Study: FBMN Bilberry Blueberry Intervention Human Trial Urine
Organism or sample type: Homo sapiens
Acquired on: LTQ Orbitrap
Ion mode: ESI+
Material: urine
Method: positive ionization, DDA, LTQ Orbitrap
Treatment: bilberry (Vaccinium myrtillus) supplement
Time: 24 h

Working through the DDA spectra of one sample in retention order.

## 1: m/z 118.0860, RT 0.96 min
69.8787:56 69.8826:58 69.8861:56 69.8967:64 69.9016:73 69.9138:54 69.9182:80 74.0597:895[C3H8NO+ (loss of C2H4O)] 92.9586:114 92.9625:93 92.9766:102 92.9847:77 93.0047:62 93.0163:74 93.0387:48 93.0655:55 93.0921:58 102.0546:999[C4H8NO2+ (loss of CH4)]
Annotation: Composition C5H12NO2+; not identified further. (p = 0.99)

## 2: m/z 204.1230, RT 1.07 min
69.8818:47 69.8839:42 69.9026:43 69.9197:41 85.0280:999[C4H5O2+] 92.9707:41 93.0113:38 93.0173:40 93.0737:35 126.0546:59[C6H8NO2+ (loss of C3H10O2)] 144.1014:57[C7H14NO2+ (loss of C2H4O2)] 145.0492:570[C6H9O4+ (loss of C3H9N)] 168.0640:37 186.0218:49 186.0757:121 193.9567:34 194.0396:44 194.1038:32
Annotation: Composition C9H18NO4+; not identified further. (p = 1.00)

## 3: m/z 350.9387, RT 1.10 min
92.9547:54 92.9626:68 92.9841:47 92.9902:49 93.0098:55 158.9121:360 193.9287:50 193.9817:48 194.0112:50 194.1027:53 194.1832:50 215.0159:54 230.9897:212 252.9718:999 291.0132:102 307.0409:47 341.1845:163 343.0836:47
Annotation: Not annotated.

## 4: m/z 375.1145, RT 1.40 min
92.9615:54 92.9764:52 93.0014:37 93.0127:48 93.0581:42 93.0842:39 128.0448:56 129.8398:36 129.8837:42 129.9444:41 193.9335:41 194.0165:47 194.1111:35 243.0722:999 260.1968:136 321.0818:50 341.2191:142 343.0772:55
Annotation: Unknown.

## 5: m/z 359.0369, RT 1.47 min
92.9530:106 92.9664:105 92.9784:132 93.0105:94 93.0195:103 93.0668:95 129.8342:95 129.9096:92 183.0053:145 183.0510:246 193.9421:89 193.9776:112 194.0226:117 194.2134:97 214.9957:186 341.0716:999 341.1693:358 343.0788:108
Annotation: No confident match or formula.

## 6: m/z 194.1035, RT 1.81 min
69.8820:20 69.9077:20 92.9500:34 92.9644:29 93.0010:26 93.0464:20 93.0723:21 124.0502:759[C5H6N3O+ (loss of C3H6N2)] 129.9276:32 142.0610:68 143.0144:23 149.0454:999[C6H5N4O+ (loss of C2H7N)] 151.0975:289[C7H11N4+ (loss of HNCO)] 153.0769:53[C6H9N4O+ (loss of C2H3N)] 167.0559:156 176.0928:82[C8H10N5+ (loss of H2O)] 179.0797:115[C7H9N5O+•] 194.1029:32[precursor]
Annotation: C8H12N5O+; most likely C8H11N5O as [M+H]+. No structure assigned. (p = 0.96).
Candidates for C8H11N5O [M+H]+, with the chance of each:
  2-(dimethylamino)-3-methyl-7H-purin-6-one, CN(C)c1nc(=O)c2[nH]cnc2n1C (24%)
  CN(C)c1nc(O)c2c(ncn2C)n1 (14%)
  2-(dimethylamino)-9-methyl-1H-purin-6-one, CN(C)c1nc2c(ncn2C)c(=O)[nH]1 (10%)
  something else (52%)

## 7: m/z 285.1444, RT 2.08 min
128.0702:150[C6H10NO2+] 180.1015:489[C10H14NO2+] 225.1230:999[C11H17N2O3+ (loss of C2H4O2)] 239.1384:40[C12H19N2O3+ (loss of CH2O2)] 243.1336:72[C11H19N2O4+ (loss of C2H2O)] 249.1232:66[C13H17N2O3+ (loss of 2 H2O)] 267.1335:528[C13H19N2O4+ (loss of H2O)]
Annotation: C13H21N2O5+; most likely C13H20N2O5 as [M+H]+. No structure assigned. Likely class: Carboxylic acids and derivatives. (p = 0.87)

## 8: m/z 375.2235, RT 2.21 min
92.9760:53 92.9889:48 93.0268:38 93.0716:38 129.1021:51[C6H13N2O+] 129.8458:36 143.0195:50 194.0417:52 194.1388:36 194.1572:40 198.1232:110[C9H16N3O2+] 226.1180:346[C10H16N3O3+] 244.1290:315[C10H18N3O4+] 260.1966:70[C12H26N3O3+] 340.1868:71[C16H26N3O5+ (loss of H2O + NH3)] 341.2099:117 357.2126:999[C16H29N4O5+ (loss of H2O)] 358.1962:96[C16H28N3O6+ (loss of NH3)]
Annotation: C16H31N4O6+; most likely C16H30N4O6 as [M+H]+. No structure assigned. (p = 0.80).
Candidates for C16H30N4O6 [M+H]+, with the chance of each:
  Lys-Asp-Ile, CCC(C)C(NC(=O)C(CC(=O)O)NC(=O)C(N)CCCCN)C(=O)O (13%)
  Asp-Lys-Ile, CCC(C)C(NC(=O)C(CCCCN)NC(=O)C(N)CC(=O)O)C(=O)O (11%)
  Asp-Lys-Leu, CC(C)CC(NC(=O)C(CCCCN)NC(=O)C(N)CC(=O)O)C(=O)O (11%)
  Lys-Asp-Leu, CC(C)CC(NC(=O)C(CC(=O)O)NC(=O)C(N)CCCCN)C(=O)O (10%)
  something else (55%)

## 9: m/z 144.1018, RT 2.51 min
69.8802:124 69.8860:77 92.9188:88 92.9359:108 92.9449:112 92.9596:119 92.9662:88 92.9687:78 93.0178:91 93.0434:74 93.0532:70 98.0593:92[C5H8NO+ (loss of C2H6O)] 126.0545:308 126.0911:999[C7H12NO+ (loss of H2O)] 129.8311:67 129.8467:72 129.8585:70 129.8907:79
Annotation: Composition C7H14NO2+; not identified further. (p = 0.98)

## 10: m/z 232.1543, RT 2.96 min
69.8794:67 85.0280:792[C4H5O2+] 92.9372:106 92.9503:67 92.9557:78 92.9618:77 92.9919:84 93.0173:72[C2H5O4+] 93.0292:67 93.0557:66 129.8924:72 143.0178:80 173.0804:999[C8H13O4+ (loss of C3H9N)] 186.0212:107 193.9849:75 193.9992:78 194.0464:75 194.1268:73
Annotation: Composition C11H22NO4+; not identified further. (p = 0.98)

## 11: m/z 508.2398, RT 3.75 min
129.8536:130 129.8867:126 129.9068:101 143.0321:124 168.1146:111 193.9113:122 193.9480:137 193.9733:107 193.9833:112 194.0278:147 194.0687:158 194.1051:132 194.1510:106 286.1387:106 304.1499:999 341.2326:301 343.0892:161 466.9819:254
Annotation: Unknown.

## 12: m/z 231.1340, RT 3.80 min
69.8851:51 69.8950:52 69.9061:51 92.9474:57 92.9734:95 93.0054:87 93.0843:54 129.0656:790[C5H9N2O2+] 129.8451:52 129.8926:64 130.0495:639[C5H8NO3+] 143.0275:80 147.0760:336[C5H11N2O3+ (loss of C5H8O)] 193.9574:66 194.0262:57 194.1147:69 213.1228:428[C10H17N2O3+ (loss of H2O)] 214.1069:999[C10H16NO4+ (loss of NH3)]
Annotation: C10H19N2O4+; most likely C10H18N2O4 as [M+H]+. No structure assigned. Likely class: Carboxylic acids and derivatives. (p = 0.90)

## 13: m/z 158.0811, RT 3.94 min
55.0539:258[C4H7+] 69.8858:73 69.9020:45 83.0488:999[C5H7O+ (loss of C2H5NO2)] 92.9195:56 92.9262:106 92.9325:59 92.9369:57 92.9417:96 92.9612:58 92.9694:63 92.9788:78 93.0224:52 129.8343:53 129.8492:52 129.8948:50 140.0705:131[C7H10NO2+ (loss of H2O)] 143.0246:64
Annotation: Composition C7H12NO3+; not identified further. (p = 1.00)

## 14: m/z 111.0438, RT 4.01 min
69.0331:416[C4H5O+ (loss of C2H2O)] 69.8779:131 69.8870:94 69.8910:75 69.8948:85 83.0488:999[C5H7O+ (loss of CO)] 92.9119:82 92.9229:216 92.9361:73 92.9425:97 92.9484:128 92.9693:120 92.9958:98 93.0053:75 93.0163:122 93.0303:87 93.0570:79 93.0693:88
Annotation: Composition C6H7O2+; not identified further. (p = 0.91)

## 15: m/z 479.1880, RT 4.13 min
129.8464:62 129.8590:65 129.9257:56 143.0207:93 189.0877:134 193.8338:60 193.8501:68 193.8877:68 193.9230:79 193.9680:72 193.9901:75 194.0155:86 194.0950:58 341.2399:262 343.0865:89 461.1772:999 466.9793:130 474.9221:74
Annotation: Unknown.

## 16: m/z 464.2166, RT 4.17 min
159.1124:58[C7H15N2O2+] 187.1072:91[C8H15N2O3+] 193.8402:24 213.0863:29 243.0801:22 260.1060:520[C10H18N3O3S+] 261.0903:365[C10H17N2O4S+] 278.1166:999[C10H20N3O4S+] 315.1661:655[C13H23N4O5+] 341.2291:74 343.1044:21 446.2066:146[C18H32N5O6S+ (loss of H2O)] 447.1411:33 447.1901:36
Annotation: C18H34N5O7S+; most likely C18H33N5O7S as [M+H]+. No structure assigned. (p = 0.96)

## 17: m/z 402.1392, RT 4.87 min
193.8236:20 193.9084:22 194.0155:29 209.0804:622[C11H13O4+] 341.2560:67 343.0908:21 367.1020:416[C17H19O9+ (loss of H2O + NH3)] 385.1121:999[C17H21O10+ (loss of NH3)]
Annotation: Composition C17H24NO10+; not identified further. (p = 0.95)

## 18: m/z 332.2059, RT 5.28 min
92.8916:55 92.8966:65 92.9208:55 92.9439:59 92.9761:67 97.1010:61[C7H13+] 125.0958:271[C8H13O+] 143.0225:57 143.1064:288[C8H15O2+] 153.0909:113[C9H13O2+] 171.1012:999[C9H15O3+] 189.1117:98[C9H17O4+] 190.9892:258 193.9624:62 194.0614:56 227.1277:110[C12H19O4+] 255.1224:275[C13H19O5+ (loss of C3H11NO)] 273.1329:440[C13H21O6+ (loss of C3H9N)]
Annotation: Composition C16H30NO6+; not identified further. (p = 1.00)

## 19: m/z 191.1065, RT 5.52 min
92.8633:50 92.8874:74 92.9346:67 92.9428:49 92.9807:52 117.0700:57[C9H9+ (loss of C3H6O2)] 119.0857:85[C9H11+ (loss of C3H4O2)] 131.0850:349[C10H11+ (loss of C2H4O2)] 135.0801:117[C9H11O+ (loss of C3H4O)] 145.1006:410[C11H13+ (loss of CH2O2)] 147.0799:86[C10H11O+ (loss of C2H4O)] 149.0592:104[C9H9O2+ (loss of C3H6)] 149.0954:65[C10H13O+ (loss of C2H2O)] 155.0849:97[C12H11+ (loss of 2 H2O)] 163.0742:148[C10H11O2+ (loss of C2H4)] 163.1114:650[C11H15O+ (loss of CO)] 173.0955:999[C12H13O+ (loss of H2O)] 173.1320:106
Annotation: Composition C12H15O2+; not identified further. (p = 1.00)

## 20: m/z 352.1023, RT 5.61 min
92.8609:90 92.9051:78 92.9116:69 92.9350:50 130.0649:162[C9H8N+] 143.0238:54 176.0703:999[C10H10NO2+] 188.0701:91[C11H10NO2+] 193.8069:64 193.8542:85 193.9096:62 218.0809:982[C12H12NO3+] 316.0823:91 334.0920:887[C16H16NO7+ (loss of H2O)] 341.2223:82 341.2712:218 343.0947:82 348.9133:62
Annotation: C16H18NO8+; most likely C16H17NO8 as [M+H]+. No structure assigned. (p = 0.94).
Candidates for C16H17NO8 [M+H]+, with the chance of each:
  O=C(O)Cc1cn(C2OC(C(=O)O)C(O)C(O)C2O)c2ccccc12 (in silico) (17%)
  something else (83%)

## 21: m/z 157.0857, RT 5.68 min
55.0539:170[C4H7+] 69.0696:103[C5H9+ (loss of C3H4O3)] 79.0539:36 83.0852:869[C6H11+ (loss of C2H2O3)] 85.0280:26 92.8574:23 92.8927:22 93.0695:48[C7H9+ (loss of CH2O2 + H2O)] 95.0853:59[C7H11+ (loss of CH2O3)] 97.0645:29 111.0801:608[C7H11O+ (loss of CH2O2)] 121.0645:56[C8H9O+ (loss of 2 H2O)] 121.1011:32 129.0698:24 129.0906:203[C7H13O2+ (loss of CO)] 139.0750:999[C8H11O2+ (loss of H2O)] 139.1113:154 157.0857:67[precursor]
Annotation: Composition C8H13O3+; not identified further. (p = 1.00)

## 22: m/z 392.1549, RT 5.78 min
135.0799:40 163.0750:786[C10H11O2+] 181.0857:999[C10H13O3+] 193.7937:50 193.8068:30 193.8526:29 193.8935:24 193.9148:26 193.9747:26 199.0962:329[C10H15O4+] 216.1220:38 270.2670:23 321.0948:34 339.1070:202[C16H19O8+ (loss of 2 H2O + NH3)] 341.2015:109 343.0796:37 357.1180:144[C16H21O9+ (loss of H2O + NH3)] 375.1286:49[C16H23O10+ (loss of NH3)]
Annotation: C16H26NO10+; most likely C16H22O10 as [M+NH4]+. No structure assigned. (p = 0.97)

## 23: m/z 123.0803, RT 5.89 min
67.0538:163[C5H7+ (loss of C3H4O)] 70.9213:74 79.0536:100[C6H7+ (loss of C2H4O)] 81.0695:937[C6H9+ (loss of C2H2O)] 92.8738:187 92.8943:97 92.9025:98 92.9095:131 92.9233:146 92.9310:72 92.9429:88 92.9580:70 92.9704:115 92.9952:110 93.0222:78 95.0485:126[C6H7O+ (loss of C2H4)] 95.0852:999[C7H11+ (loss of CO)] 105.0695:84[C8H9+ (loss of H2O)]
Annotation: Composition C8H11O+; not identified further. (p = 0.98)

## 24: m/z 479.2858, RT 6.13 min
129.8259:76 193.8080:81 193.8432:86 193.9014:97 193.9618:72 194.0376:72 207.1122:82[C11H15N2O2+] 235.1076:362[C12H15N2O3+] 245.1856:686[C12H25N2O3+] 303.1707:283[C17H23N2O3+] 341.2375:280[C13H33N4O6+] 343.0840:102 348.1914:999[C18H26N3O4+] 348.9263:75 433.2789:76[C23H37N4O4+ (loss of CH2O2)] 461.2766:120 466.9723:163 474.9226:69
Annotation: Composition C24H39N4O6+; not identified further. (p = 0.97)

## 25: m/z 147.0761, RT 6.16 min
69.8819:27 91.0532:31 92.8908:47 92.9050:34 92.9178:44 92.9260:37 92.9331:25 92.9422:34 92.9518:30 92.9801:37 93.0005:35 93.0076:25 105.0697:111 119.0486:36 119.0851:161 129.8286:28 130.0495:999[C5H8NO3+ (loss of NH3)] 143.0215:42
Annotation: Composition C5H11N2O3+; not identified further. (p = 0.98)

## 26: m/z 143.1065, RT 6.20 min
69.8771:71 83.0853:65[C6H11+ (loss of C2H4O2)] 85.0645:64[C5H9O+ (loss of C3H6O)] 92.8784:53 92.8844:98 92.8921:105 92.9123:95 92.9182:86 92.9364:97 92.9473:65 92.9789:66 92.9947:81 93.0474:66 97.1008:428[C7H13+ (loss of CH2O2)] 125.0594:274 125.0957:999[C8H13O+ (loss of H2O)] 128.0615:93 129.8304:52
Annotation: Composition C8H15O2+; not identified further. (p = 1.00).
Candidates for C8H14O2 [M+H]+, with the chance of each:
  CCCC1CCCC(=O)O1 (31%)
  gamma-Octanolactone, CCCCC1CCC(=O)O1 (7%)
  2,4-dimethyl-5-oxohexanal, CC(=O)C(C)CC(C)C=O (4%)
  something else (58%)

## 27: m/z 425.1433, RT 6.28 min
143.0170:65 189.0900:70[C12H13O2+] 193.7687:66 193.8505:83 193.9142:52 193.9632:69 203.1064:136[C13H15O2+] 207.1009:150[C12H15O3+] 221.1154:93 231.1012:376[C14H15O3+] 249.1117:539[C14H17O4+] 267.1230:156[C14H19O5+] 341.1581:62[C17H25O7+ (loss of C3O3)] 341.2655:206 343.0872:73 379.1435:54 389.1224:115[C20H21O8+ (loss of 2 H2O)] 407.1326:999[C20H23O9+ (loss of H2O)]
Annotation: Composition C20H25O10+; not identified further. (p = 1.00)

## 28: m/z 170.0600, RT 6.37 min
70.9212:47 92.8672:61 92.8742:49 92.8841:70 92.8919:94 92.8988:64 92.9054:90 92.9353:82 92.9446:50 92.9686:59 92.9743:44 92.9945:66 93.0131:44 93.0199:53 115.0538:513[C9H7+ (loss of C2HNO)] 142.0647:999[C10H8N+ (loss of CO)] 143.0187:67 168.1194:47
Annotation: Composition C11H8NO+; not identified further. (p = 0.93).
Candidates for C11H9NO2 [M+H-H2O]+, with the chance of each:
  Indoleacrylic acid, O=C(O)C=Cc1c[nH]c2ccccc12 (24%)
  something else (76%)

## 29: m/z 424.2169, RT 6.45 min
149.1324:24 195.1374:44[C12H19O2+] 213.1479:37 231.1587:141[C12H23O4+] 341.2550:34 371.1695:240[C18H27O8+ (loss of 2 H2O + NH3)] 389.1797:999[C18H29O9+ (loss of H2O + NH3)] 407.1904:35
Annotation: C18H34NO10+; most likely C18H30O10 as [M+NH4]+. No structure assigned. (p = 0.96)
